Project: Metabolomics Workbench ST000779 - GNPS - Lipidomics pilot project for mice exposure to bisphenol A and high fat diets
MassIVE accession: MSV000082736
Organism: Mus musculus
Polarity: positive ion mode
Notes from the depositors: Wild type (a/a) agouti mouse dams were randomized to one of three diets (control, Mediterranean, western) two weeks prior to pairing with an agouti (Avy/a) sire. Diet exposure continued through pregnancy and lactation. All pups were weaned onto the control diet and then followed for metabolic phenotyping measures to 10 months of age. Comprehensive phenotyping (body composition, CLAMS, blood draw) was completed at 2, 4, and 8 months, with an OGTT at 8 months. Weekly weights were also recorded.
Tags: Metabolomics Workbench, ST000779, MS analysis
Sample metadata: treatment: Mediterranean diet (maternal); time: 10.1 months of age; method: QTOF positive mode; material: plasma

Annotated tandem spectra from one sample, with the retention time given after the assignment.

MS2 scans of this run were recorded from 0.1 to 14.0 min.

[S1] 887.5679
- 341.3055 | 11 C21H41O3+
- 627.5346 | 100 C41H71O4+
- 806.5723 | 4
- 887.5670 | 24 precursor
Interpretation: Ion C47H84O13P+, likely [M+H]+ of C47H83O13P; structure open. Likely class: Glycerophospholipids. Estimated probability 0.92. It comes off at 5.86 min.

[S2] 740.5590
- 184.0728 | 26 C5H15NO4P+
- 599.5040 | 100 C39H67O4+ (C3H12NO3P lost)
- 732.5565 | 39
Interpretation: The ion is C42H79NO7P+. Estimated probability 0.91. It comes off at 5.97 min.

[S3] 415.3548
- 151.0751 | 100 C9H11O2+
- 177.0902 | 31 C11H13O2+
- 191.1055 | 24
- 205.1228 | 23 C13H17O2+
- 219.1373 | 6 C14H19O2+ (C14H28 lost)
- 415.3566 | 83 precursor
Interpretation: The ion is C28H47O2+. Estimated probability 0.99. It comes off at 5.00 min.
Possible structures for C28H46O2 [M+H]+ (probability): CC(C)=CCCC(C)CCCC(C)CCCC1(C)CCc2cc(O)c(C)c(C)c2O1, p=15%; CC(C)=CCCC(C)CCCC(C)CCCC1(C)CCc2c(C)c(O)cc(C)c2O1, p=7%; something else, p=78%

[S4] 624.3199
- 223.0519 | 3 C13H7N2O2+
- 455.1303 | 4
- 456.1313 | 4 C22H15FN9O2+ (C12H24 lost)
- 509.1861 | 4 C27H22FN8O2+ (C7H17N lost)
- 511.1917 | 12 C26H22FN9O2+•
- 512.1948 | 16 C26H23FN9O2+ (C8H16 lost)
- 565.2479 | 4 C31H30FN8O2+ (C3H9N lost)
- 567.2541 | 5 C30H30FN9O2+•
- 568.2580 | 14 C30H31FN9O2+ (C4H8 lost)
- 624.3206 | 100 precursor
Interpretation: Best formula C34H38FN9O2 as [M+H]+; not identified further. It comes off at 4.68 min.

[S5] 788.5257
- 184.0730 | 14 C5H15NO4P+
- 502.3288 | 9 C26H49NO6P+
- 599.5005 | 11 C39H67O4+ (C6H8NO4P lost)
- 603.5371 | 11 C39H71O4+ (C6H4NO4P lost)
- 605.5128 | 6 C38H69O5+ (C7H6NO3P lost)
- 647.5046 | 100 C43H67O4+ (C2H8NO4P lost)
- 729.5037 | 7
- 730.5957 | 8
- 786.4990 | 9
- 786.5911 | 47
Interpretation: Formula only (level 4): ion C45H75NO8P+; adduct uncertain. It comes off at 5.94 min.

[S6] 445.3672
- 139.0750 | 7 C8H11O2+
- 165.0905 | 3 C10H13O2+
- 289.2893 | 6 C21H37+ (C8H12O3 lost)
- 307.3004 | 9 C21H39O+ (C8H10O2 lost)
- 385.3470 | 6 C27H45O+ (C2H4O2 lost)
- 399.3630 | 4 C28H47O+ (CH2O2 lost)
- 403.3569 | 5 C27H47O2+ (C2H2O lost)
- 417.3764 | 16 C28H49O2+ (CO lost)
- 427.3574 | 10 C29H47O2+ (H2O lost)
- 445.3681 | 100 precursor
Interpretation: The ion is C29H49O3+. Estimated probability 0.98. It comes off at 4.95 min.

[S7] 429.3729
- 149.0962 | 13 C10H13O+
- 163.1117 | 26 C11H15O+
- 165.0909 | 100 C10H13O2+
- 177.0912 | 16 C11H13O2+
- 191.1069 | 19 C12H15O2+
- 205.1225 | 22 C13H17O2+
- 219.1383 | 14 C14H19O2+
- 401.3425 | 13 C27H45O2+ (C2H4 lost)
- 411.3629 | 12 C29H47O+ (H2O lost)
- 429.3729 | 94 precursor
Interpretation: The ion is C29H49O2+. Likely class: Prenol lipids. Estimated probability 0.99. It comes off at 5.42 min.

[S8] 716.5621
- 184.0727 | 31 C5H15NO4P+
- 264.2684 | 17 C18H34N+
- 417.3738 | 6 C28H49O2+
- 429.3729 | 6
- 445.3685 | 43
- 518.4918 | 17 C34H64NO2+ (C6H15O5P lost)
- 536.5041 | 23 C34H66NO3+ (C6H13O4P lost)
- 575.4955 | 5
- 698.5580 | 52
- 716.5611 | 100 precursor
Interpretation: Level 3: PC O-32:2 | C40H78NO7P | [M+H]+. Only the total of carbons and double bonds is known. It comes off at 5.93 min.

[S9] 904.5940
- 341.3057 | 6 C21H41O3+
- 627.5350 | 100 C41H71O4+
- 887.5681 | 20 C47H84O13P+ (NH3 lost)
- 904.5923 | 17 precursor
Interpretation: [M+NH4]+ of PI 38:4, C47H83O13P (rule-based lipid annotation). Only the total of carbons and double bonds is known. It comes off at 5.87 min.

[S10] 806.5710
- 184.0724 | 36 C5H15NO4P+
- 623.4965 | 2
- 747.4878 | 2
- 794.5690 | 4
- 804.0223 | 5
- 806.5699 | 100 precursor
Interpretation: Level 3: PC 38:6 | C46H80NO8P | [M+H]+. It comes off at 5.98 min.
